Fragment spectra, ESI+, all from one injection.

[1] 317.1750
95.0861,26% <C7H11+>
107.0858,29% <C8H11+>
109.1016,26% <C8H13+>
119.0858,26% <C9H11+>
157.1012,27% <C12H13+>
183.1167,27% <C14H15+>
197.1327,36% <C15H17+>
211.1483,34% <C16H19+>
225.1273,27% <C16H17O+ loss of C3H8O3>
239.1430,43% <C17H19O+ loss of C2H6O3>
243.1377,47%
257.1176,31% <C16H17O3+ loss of C3H8O>
257.1540,64% <C17H21O2+ loss of C2H4O2>
271.1696,35% <C18H23O2+ loss of CH2O2>
285.1488,64% <C18H21O3+ loss of CH4O>
299.1644,38% <C19H23O3+ loss of H2O>
299.2010,37%
317.1747,100% <precursor>
Call: The ion is C19H25O4+. Confidence 1.00. RT = 9.9 min

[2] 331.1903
81.0706,35% <C6H9+>
121.1015,35% <C9H13+>
133.1011,36% <C10H13+>
157.1010,36% <C12H13+>
159.1171,34% <C12H15+>
183.1173,42% <C14H15+>
211.1124,43% <C15H15O+>
211.1483,53% <C16H19+>
225.1635,49%
239.1436,37% <C17H19O+ loss of C3H8O3>
253.1591,54% <C18H21O+ loss of C2H6O3>
257.1541,51% <C17H21O2+ loss of C3H6O2>
271.1339,55% <C17H19O3+ loss of C3H8O>
271.1698,78% <C18H23O2+ loss of C2H4O2>
285.1859,47% <C19H25O2+ loss of CH2O2>
299.1648,48% <C19H23O3+ loss of CH4O>
313.1799,44% <C20H25O3+ loss of H2O>
331.1908,100% <precursor>
Call: The ion is C20H27O4+. Confidence 1.00. RT = 10.1 min

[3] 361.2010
107.0859,52% <C8H11+>
109.0649,44% <C7H9O+>
119.0858,52% <C9H11+>
133.1013,50% <C10H13+>
137.0962,70% <C9H13O+>
157.1011,47% <C12H13+>
159.1170,44% <C12H15+>
213.1274,54% <C15H17O+>
222.9750,50%
241.1225,44% <C16H17O2+>
241.1586,45%
269.1539,85% <C18H21O2+ loss of C3H8O3>
283.1699,75% <C19H23O2+ loss of C2H6O3>
301.1803,77% <C19H25O3+ loss of C2H4O2>
305.1385,76% <C17H21O5+ loss of C4H8>
311.1645,47% <C20H23O3+ loss of CH6O2>
329.1753,100% <C20H25O4+ loss of CH4O>
361.2007,89% <precursor>
Call: The ion is C21H29O5+. Confidence 1.00. RT = 10.1 min

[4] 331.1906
157.1014,31% <C12H13+>
159.1171,31% <C12H15+>
183.1171,32% <C14H15+>
197.1325,31% <C15H17+>
211.1125,37% <C15H15O+>
211.1482,29% <C16H19+>
225.1279,32% <C16H17O+>
239.1076,29%
239.1430,35% <C17H19O+ loss of C3H8O3>
253.1588,39% <C18H21O+ loss of C2H6O3>
257.1537,28% <C17H21O2+ loss of C3H6O2>
271.1335,44% <C17H19O3+ loss of C3H8O>
271.1696,57% <C18H23O2+ loss of C2H4O2>
285.1852,37% <C19H25O2+ loss of CH2O2>
299.1282,28%
299.1647,47% <C19H23O3+ loss of CH4O>
313.1801,58% <C20H25O3+ loss of H2O>
331.1909,100% <precursor>
Call: The ion is C20H27O4+. Confidence 1.00. RT = 9.9 min

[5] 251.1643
131.0856,11% <C10H11+>
145.1011,13% <C11H13+>
173.1324,56% <C13H17+ loss of C2H6O3>
191.1430,10% <C13H19O+ loss of C2H4O2>
219.1378,100% <C14H19O2+ loss of CH4O>
251.1631,6% <precursor>
Call: Ion C15H23O3+, likely [M+H]+ of C15H22O3; structure open. Confidence 0.96. RT = 9.6 min.
Ranked candidates for C15H22O3 [M+H]+: 6% C=C1C2CCC(C)(C)C1CCC(=O)C2C(=O)OC | 4% 3-(2-adamantyl)-2-(methoxymethyl)prop-2-enoic acid, COCC(=CC1C2CC3CC(C2)CC1C3)C(=O)O | 90% not listed

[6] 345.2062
81.0705,19% <C6H9+>
107.0859,20% <C8H11+>
119.0857,20% <C9H11+>
121.1013,21% <C9H13+>
171.1169,19% <C13H15+>
211.1118,20% <C15H15O+>
225.1282,20% <C16H17O+>
253.1217,21%
267.1743,21% <C19H23O+ loss of C2H6O3>
271.1335,22% <C17H19O3+ loss of C4H10O>
271.1674,20%
285.1490,26% <C18H21O3+ loss of C3H8O>
285.1852,30% <C19H25O2+ loss of C2H4O2>
295.1689,20%
313.1431,19%
313.1803,34% <C20H25O3+ loss of CH4O>
327.1959,23% <C21H27O3+ loss of H2O>
345.2065,100% <precursor>
Call: The ion is C21H29O4+. Confidence 1.00. RT = 10.1 min

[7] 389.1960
95.0861,42% <C7H11+>
107.0858,43% <C8H11+>
109.1015,38% <C8H13+>
119.0860,47% <C9H11+>
133.1013,40% <C10H13+>
157.1012,36% <C12H13+>
171.1171,39% <C13H15+>
173.0959,38% <C12H13O+>
209.1332,37% <C16H17+>
255.1387,36% <C17H19O2+>
269.1539,48% <C18H21O2+>
279.1384,36% <C19H19O2+>
297.1490,67% <C19H21O3+ loss of C3H8O3>
311.1644,55% <C20H23O3+ loss of C2H6O3>
329.1756,42% <C20H25O4+ loss of C2H4O2>
357.1699,64% <C21H25O5+ loss of CH4O>
371.1821,38%
389.1950,100% <precursor>
Call: The ion is C22H29O6+. Confidence 1.00. RT = 9.9 min

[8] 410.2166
83.0499,50% <C5H7O+>
133.1013,48% <C10H13+>
177.0915,48% <C11H13O2+>
233.1165,67%
241.1225,44%
255.1382,59%
283.1335,62% <C18H19O3+>
287.1648,58% <C18H23O3+>
301.1436,55% <C18H21O4+>
315.1595,66% <C19H23O4+ loss of C2H9NO3>
329.1389,44% <C19H21O5+ loss of C2H11NO2>
333.1703,66% <C19H25O5+ loss of C2H7NO2>
343.1573,47%
347.1858,83% <C20H27O5+ loss of CH5NO2>
361.1649,100% <C20H25O6+ loss of CH7NO>
361.2021,44%
375.2209,62%
393.1855,56%
Call: Ion C21H32NO7+, likely [M+NH4]+ of C21H28O7; structure open. Confidence 0.97. RT = 9.6 min

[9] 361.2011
157.1012,50% <C12H13+>
159.1168,51% <C12H15+>
199.1122,52% <C14H15O+>
213.1272,46% <C15H17O+>
223.1129,50%
227.1070,48% <C15H15O2+>
241.1227,70% <C16H17O2+>
255.1381,47% <C17H19O2+>
269.1180,71%
269.1523,57%
283.1336,50% <C18H19O3+ loss of C3H10O2>
283.1698,84% <C19H23O2+ loss of C2H6O3>
301.1442,52% <C18H21O4+ loss of C3H8O>
301.1805,55% <C19H25O3+ loss of C2H4O2>
329.1387,58%
329.1755,82% <C20H25O4+ loss of CH4O>
343.1912,73% <C21H27O4+ loss of H2O>
361.2016,100% <precursor>
Call: The ion is C21H29O5+. Confidence 0.99. RT = 9.5 min

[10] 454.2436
95.0859,32% <C7H11+>
107.0859,42% <C8H11+>
129.0910,32% <C7H13O2+>
133.1009,35% <C10H13+>
225.1274,37% <C16H17O+>
267.1387,41%
285.1486,44%
299.1647,39%
313.1442,43%
327.1593,56% <C20H23O4+>
345.1700,57% <C20H25O5+>
355.1539,32%
359.1854,58% <C21H27O5+ loss of C2H9NO3>
373.1645,48%
377.1962,34% <C21H29O6+ loss of C2H7NO2>
387.1780,54%
405.1923,100% <C22H29O7+ loss of CH7NO>
419.2002,32%
Call: Ion C23H36NO8+, likely [M+NH4]+ of C23H32O8; structure open. Confidence 0.96. RT = 9.6 min

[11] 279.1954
95.0861,9% <C7H11+>
107.0859,11% <C8H11+>
121.1014,10% <C9H13+>
135.0806,11% <C9H11O+>
135.1169,11% <C10H15+>
145.1013,22% <C11H13+>
159.1168,15% <C12H15+>
163.1118,41% <C11H15O+>
187.1480,11% <C14H19+ loss of C3H8O3>
191.1066,13% <C12H15O2+ loss of C5H12O>
193.1223,10% <C12H17O2+ loss of C5H10O>
201.1638,12% <C15H21+ loss of C2H6O3>
205.1225,19% <C13H17O2+ loss of C4H10O>
219.1743,37% <C15H23O+ loss of C2H4O2>
229.1587,17% <C16H21O+ loss of CH6O2>
247.1692,44% <C16H23O2+ loss of CH4O>
261.1849,12% <C17H25O2+ loss of H2O>
279.1958,100% <precursor>
Call: The ion is C17H27O3+. Confidence 1.00. RT = 10.2 min

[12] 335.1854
107.0860,71% <C8H11+>
119.0859,63% <C9H11+>
121.1013,65% <C9H13+>
133.1013,61% <C10H13+>
145.1012,60% <C11H13+>
159.1169,69% <C12H15+>
173.0962,57% <C12H13O+>
173.1326,65% <C13H17+>
187.1126,60% <C13H15O+>
201.1277,57% <C14H17O+>
215.1071,65% <C14H15O2+>
215.1428,65% <C15H19O+>
243.1379,80% <C16H19O2+ loss of C3H8O3>
257.1543,100% <C17H21O2+ loss of C2H6O3>
275.1652,79% <C17H23O3+ loss of C2H4O2>
303.1592,83% <C18H23O4+ loss of CH4O>
317.2115,79%
335.1857,96% <precursor>
Call: The ion is C19H27O5+. Confidence 1.00. RT = 9.8 min

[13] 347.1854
109.0653,72% <C7H9O+>
111.0810,64% <C7H11O+>
119.0859,51% <C9H11+>
133.1014,49% <C10H13+>
157.1013,54% <C12H13+>
171.1169,63% <C13H15+>
185.1324,56% <C14H17+>
213.1274,53% <C15H17O+>
227.1073,82% <C15H15O2+>
227.1429,79% <C16H19O+>
255.1382,73% <C17H19O2+ loss of C3H8O3>
269.1541,79% <C18H21O2+ loss of C2H6O3>
273.1490,52% <C17H21O3+ loss of C3H6O2>
287.1646,100% <C18H23O3+ loss of C2H4O2>
301.1436,63% <C18H21O4+ loss of C2H6O>
315.1593,88% <C19H23O4+ loss of CH4O>
329.1750,59% <C20H25O4+ loss of H2O>
347.1855,96% <precursor>
Call: The ion is C20H27O5+. Confidence 1.00. RT = 9.8 min

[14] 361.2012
107.0859,37% <C8H11+>
119.0858,43% <C9H11+>
145.1014,37% <C11H13+>
157.1013,44% <C12H13+>
199.1120,40% <C14H15O+>
213.1271,37%
227.1434,41% <C16H19O+>
241.1225,50% <C16H17O2+>
241.1597,38% <C17H21O+>
255.1380,55% <C17H19O2+>
269.1198,42%
269.1535,73%
283.1699,62% <C19H23O2+ loss of C2H6O3>
301.1807,50% <C19H25O3+ loss of C2H4O2>
311.1648,61% <C20H23O3+ loss of CH6O2>
329.1755,93% <C20H25O4+ loss of CH4O>
343.1902,40%
361.2010,100% <precursor>
Call: The ion is C21H29O5+. Confidence 1.00. RT = 9.9 min

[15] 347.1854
119.0859,42% <C9H11+>
157.1014,50% <C12H13+>
185.1332,39% <C14H17+>
199.1111,39%
213.1275,49% <C15H17O+>
227.1068,62% <C15H15O2+>
227.1429,54% <C16H19O+>
232.1211,41%
241.1228,38% <C16H17O2+>
255.1382,56% <C17H19O2+ loss of C3H8O3>
269.1540,72% <C18H21O2+ loss of C2H6O3>
287.1286,52% <C17H19O4+ loss of C3H8O>
287.1644,86% <C18H23O3+ loss of C2H4O2>
297.1486,39%
301.1799,52% <C19H25O3+ loss of CH2O2>
315.1594,89% <C19H23O4+ loss of CH4O>
329.1750,81% <C20H25O4+ loss of H2O>
347.1857,100% <precursor>
Call: The ion is C20H27O5+. Confidence 1.00. RT = 9.5 min

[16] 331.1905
95.0860,33% <C7H11+>
119.0858,32% <C9H11+>
133.1014,34% <C10H13+>
169.1012,30% <C13H13+>
183.1173,34% <C14H15+>
197.1323,34% <C15H17+>
211.1123,38% <C15H15O+>
211.1479,42% <C16H19+>
239.1427,31%
253.1591,39% <C18H21O+ loss of C2H6O3>
257.1533,37%
271.1333,35% <C17H19O3+ loss of C3H8O>
271.1695,63% <C18H23O2+ loss of C2H4O2>
285.1852,44% <C19H25O2+ loss of CH2O2>
299.1279,31%
299.1646,46% <C19H23O3+ loss of CH4O>
313.1801,45% <C20H25O3+ loss of H2O>
331.1909,100% <precursor>
Call: The ion is C20H27O4+. Confidence 1.00. RT = 10.0 min

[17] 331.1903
81.0706,39% <C6H9+>
95.0860,34% <C7H11+>
133.1013,85% <C10H13+>
145.1012,33% <C11H13+>
157.1014,32% <C12H13+>
171.1170,30% <C13H15+>
183.1171,37% <C14H15+>
211.1124,40% <C15H15O+>
211.1482,32% <C16H19+>
225.1281,33% <C16H17O+>
229.1226,30% <C15H17O2+>
253.1593,32% <C18H21O+ loss of C2H6O3>
271.1337,46% <C17H19O3+ loss of C3H8O>
271.1698,55% <C18H23O2+ loss of C2H4O2>
285.1851,39% <C19H25O2+ loss of CH2O2>
299.1645,38% <C19H23O3+ loss of CH4O>
313.1800,57% <C20H25O3+ loss of H2O>
331.1909,100% <precursor>
Call: The ion is best explained as C20H27O4+. RT = 9.8 min

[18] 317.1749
105.0703,19% <C8H9+>
119.0857,23% <C9H11+>
145.1013,18% <C11H13+>
159.1170,21% <C12H15+>
183.1166,23% <C14H15+>
197.1327,22% <C15H17+>
211.1484,23% <C16H19+>
215.1070,18% <C14H15O2+>
229.1224,22% <C15H17O2+ loss of C4H8O2>
239.1432,18% <C17H19O+ loss of C2H6O3>
243.1379,21% <C16H19O2+ loss of C3H6O2>
257.1170,22%
257.1536,32% <C17H21O2+ loss of C2H4O2>
271.1697,39% <C18H23O2+ loss of CH2O2>
285.1494,25% <C18H21O3+ loss of CH4O>
299.1647,39% <C19H23O3+ loss of H2O>
299.2013,20%
317.1750,100% <precursor>
Call: The ion is C19H25O4+. Confidence 1.00. RT = 9.5 min

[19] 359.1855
95.0859,30% <C7H11+>
119.0858,29% <C9H11+>
145.1012,28% <C11H13+>
157.1011,30% <C12H13+>
197.1324,35% <C15H17+>
211.1118,29% <C15H15O+>
225.1276,45% <C16H17O+>
239.1062,28%
239.1428,33%
253.1224,32% <C17H17O2+>
267.1386,41% <C18H19O2+ loss of C3H8O3>
281.1540,46% <C19H21O2+ loss of C2H6O3>
285.1488,31% <C18H21O3+ loss of C3H6O2>
299.1646,69% <C19H23O3+ loss of C2H4O2>
327.1598,59% <C20H23O4+ loss of CH4O>
341.1751,32% <C21H25O4+ loss of H2O>
341.2118,28%
359.1847,100% <precursor>
Call: The ion is C21H27O5+. Confidence 1.00. RT = 9.7 min

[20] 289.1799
95.0862,14% <C7H11+>
107.0860,15% <C8H11+>
119.0857,13% <C9H11+>
121.1013,14% <C9H13+>
145.1015,14% <C11H13+>
159.1170,16% <C12H15+>
173.0959,16% <C12H13O+>
173.1331,14% <C13H17+>
187.1121,19% <C13H15O+>
211.1480,15% <C16H19+ loss of C2H6O3>
215.1079,15% <C14H15O2+ loss of C4H10O>
215.1432,20% <C15H19O+ loss of C3H6O2>
229.1230,32% <C15H17O2+ loss of C3H8O>
229.1584,27%
257.1168,16%
257.1531,18%
271.1703,29% <C18H23O2+ loss of H2O>
289.1808,100% <precursor>
Call: The ion is C18H25O3+. Confidence 0.99. RT = 10.1 min

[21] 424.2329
153.0547,100% <C8H9O3+>
157.1009,31% <C12H13+>
181.1226,33% <C11H17O2+>
191.0703,43% <C11H11O3+>
251.0906,71%
255.1378,30%
267.1208,55%
283.1331,31%
297.1486,51% <C19H21O3+>
315.1593,53% <C19H23O4+>
325.1436,39% <C20H21O4+ loss of C2H13NO3>
329.1745,52%
343.1538,35%
347.1856,44% <C20H27O5+ loss of C2H7NO2>
357.1695,58%
375.1804,96% <C21H27O6+ loss of CH7NO>
389.1926,60%
407.2048,33%
Call: Ion C22H34NO7+, likely [M+NH4]+ of C22H30O7; structure open. Confidence 0.98. RT = 9.7 min

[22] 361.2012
81.0706,61% <C6H9+>
95.0861,58% <C7H11+>
97.0653,100% <C6H9O+>
107.0859,47% <C8H11+>
121.1015,93% <C9H13+>
135.1170,66% <C10H15+>
227.1066,45% <C15H15O2+>
237.2214,94%
241.1221,57%
269.1179,53%
269.1539,56% <C18H21O2+ loss of C3H8O3>
283.1696,70% <C19H23O2+ loss of C2H6O3>
301.1441,45% <C18H21O4+ loss of C3H8O>
301.1806,55% <C19H25O3+ loss of C2H4O2>
311.1649,49% <C20H23O3+ loss of CH6O2>
329.1757,86% <C20H25O4+ loss of CH4O>
343.1908,60% <C21H27O4+ loss of H2O>
361.2016,100% <precursor>
Call: The ion is C21H29O5+. Confidence 1.00. RT = 9.6 min

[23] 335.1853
133.1013,58% <C10H13+>
145.1009,59% <C11H13+>
157.1013,55% <C12H13+>
187.1121,65% <C13H15O+>
197.1329,57% <C15H17+>
201.1275,63% <C14H17O+>
215.1071,78% <C14H15O2+>
215.1431,61% <C15H19O+>
225.0911,58%
229.1227,57% <C15H17O2+>
243.1021,67%
243.1378,83% <C16H19O2+ loss of C3H8O3>
257.1542,82% <C17H21O2+ loss of C2H6O3>
275.1648,88% <C17H23O3+ loss of C2H4O2>
303.1232,55%
303.1599,100% <C18H23O4+ loss of CH4O>
317.1748,61% <C19H25O4+ loss of H2O>
335.1852,74% <precursor>
Call: The ion is C19H27O5+. Confidence 1.00. RT = 9.6 min

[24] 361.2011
81.0705,48% <C6H9+>
107.0860,50% <C8H11+>
119.0859,49% <C9H11+>
121.1013,44% <C9H13+>
133.1013,59% <C10H13+>
171.1170,45% <C13H15+>
209.1328,61% <C16H17+>
223.1482,67% <C17H19+>
227.1424,52%
241.1586,55% <C17H21O+>
251.1434,46% <C18H19O+>
269.1538,96% <C18H21O2+ loss of C3H8O3>
283.1693,60% <C19H23O2+ loss of C2H6O3>
301.1802,64% <C19H25O3+ loss of C2H4O2>
311.1643,71% <C20H23O3+ loss of CH6O2>
329.1751,100% <C20H25O4+ loss of CH4O>
343.1899,44%
361.2001,69% <precursor>
Call: The ion is C21H29O5+. Confidence 1.00. RT = 10.2 min

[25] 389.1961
107.0859,27% <C8H11+>
121.1015,24% <C9H13+>
133.1014,24% <C10H13+>
157.1011,23% <C12H13+>
171.1173,24% <C13H15+>
173.0963,28% <C12H13O+>
223.1479,24%
237.1278,27% <C17H17O+>
255.1380,27% <C17H19O2+>
269.1525,31%
283.1696,25% <C19H23O2+>
297.1490,30% <C19H21O3+ loss of C3H8O3>
311.1643,38% <C20H23O3+ loss of C2H6O3>
329.1751,28% <C20H25O4+ loss of C2H4O2>
339.1598,29% <C21H23O4+ loss of CH6O2>
357.1696,35%
371.1823,30%
389.1951,100% <precursor>
Call: C22H28O6, seen as [M+H]+; assigned to Quassin, COC1=CC(C)C2CC3OC(=O)CC4C(C)=C(OC)C(=O)C(C2(C)C1=O)C34C. Confidence 0.99. RT = 9.5 min.
Ranked candidates for C22H28O6 [M+H]+: 99% Quassin, COC1=CC(C)C2CC3OC(=O)CC4C(C)=C(OC)C(=O)C(C2(C)C1=O)C34C | 1% not listed

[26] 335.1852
119.0858,52% <C9H11+>
121.1015,49% <C9H13+>
159.1168,50% <C12H15+>
171.1168,60% <C13H15+>
173.0962,77% <C12H13O+>
173.1325,60% <C13H17+>
187.1116,58% <C13H15O+>
197.1326,55% <C15H17+>
215.1071,70% <C14H15O2+>
215.1426,77%
229.1587,49% <C16H21O+>
243.1380,73% <C16H19O2+ loss of C3H8O3>
257.1534,93%
275.1279,85% <C16H19O4+ loss of C3H8O>
275.1642,75% <C17H23O3+ loss of C2H4O2>
289.1803,54% <C18H25O3+ loss of CH2O2>
303.1592,100% <C18H23O4+ loss of CH4O>
335.1857,84% <precursor>
Call: The ion is C19H27O5+. Confidence 0.99. RT = 9.7 min

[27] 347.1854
105.0704,41% <C8H9+>
109.1015,45% <C8H13+>
119.0859,42% <C9H11+>
145.1014,51% <C11H13+>
171.1170,43% <C13H15+>
199.1117,43% <C14H15O+>
213.1279,51% <C15H17O+>
227.1071,65% <C15H15O2+>
227.1429,53%
255.1381,69% <C17H19O2+ loss of C3H8O3>
269.1539,69% <C18H21O2+ loss of C2H6O3>
273.1490,40% <C17H21O3+ loss of C3H6O2>
287.1285,47% <C17H19O4+ loss of C3H8O>
287.1644,70% <C18H23O3+ loss of C2H4O2>
301.1801,39% <C19H25O3+ loss of CH2O2>
315.1592,74% <C19H23O4+ loss of CH4O>
329.1742,46%
347.1856,100% <precursor>
Call: The ion is C20H27O5+. Confidence 1.00. RT = 9.6 min

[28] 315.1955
81.0705,19% <C6H9+>
95.0860,13% <C7H11+>
119.0859,15% <C9H11+>
157.1012,14% <C12H13+>
173.0962,14% <C12H13O+>
195.1176,16% <C15H15+>
213.1276,17% <C15H17O+>
223.1119,13%
237.1277,14% <C17H17O+ loss of C3H10O2>
239.1438,14% <C17H19O+ loss of C3H8O2>
241.1223,17% <C16H17O2+ loss of C4H10O>
241.1585,15%
255.1382,32% <C17H19O2+ loss of C3H8O>
255.1742,14%
283.1337,19%
283.1699,24% <C19H23O2+ loss of CH4O>
297.1855,27% <C20H25O2+ loss of H2O>
315.1959,100% <precursor>
Call: The ion is C20H27O3+. Confidence 0.98. RT = 10.1 min

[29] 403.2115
105.0703,40% <C8H9+>
107.0860,34% <C8H11+>
119.0860,38% <C9H11+>
131.0858,30% <C10H11+>
133.1013,39% <C10H13+>
145.1012,35% <C11H13+>
157.1015,34% <C12H13+>
159.1171,31% <C12H15+>
171.1169,35% <C13H15+>
173.0961,33% <C12H13O+>
183.1168,31% <C14H15+>
185.1323,32% <C14H17+>
209.1327,32% <C16H17+>
283.1329,31% <C18H19O3+>
311.1643,34% <C20H23O3+ loss of C3H8O3>
325.1807,40% <C21H25O3+ loss of C2H6O3>
385.1996,32%
403.2133,100% <precursor>
Call: The ion is C23H31O6+. Confidence 0.99. RT = 9.6 min

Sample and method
Source given for the study: environmental samples
MS platform: Q Exactive
Preparation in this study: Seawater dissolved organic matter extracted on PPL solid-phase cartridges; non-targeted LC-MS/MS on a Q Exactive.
Extract: PPL solid-phase extraction
Material: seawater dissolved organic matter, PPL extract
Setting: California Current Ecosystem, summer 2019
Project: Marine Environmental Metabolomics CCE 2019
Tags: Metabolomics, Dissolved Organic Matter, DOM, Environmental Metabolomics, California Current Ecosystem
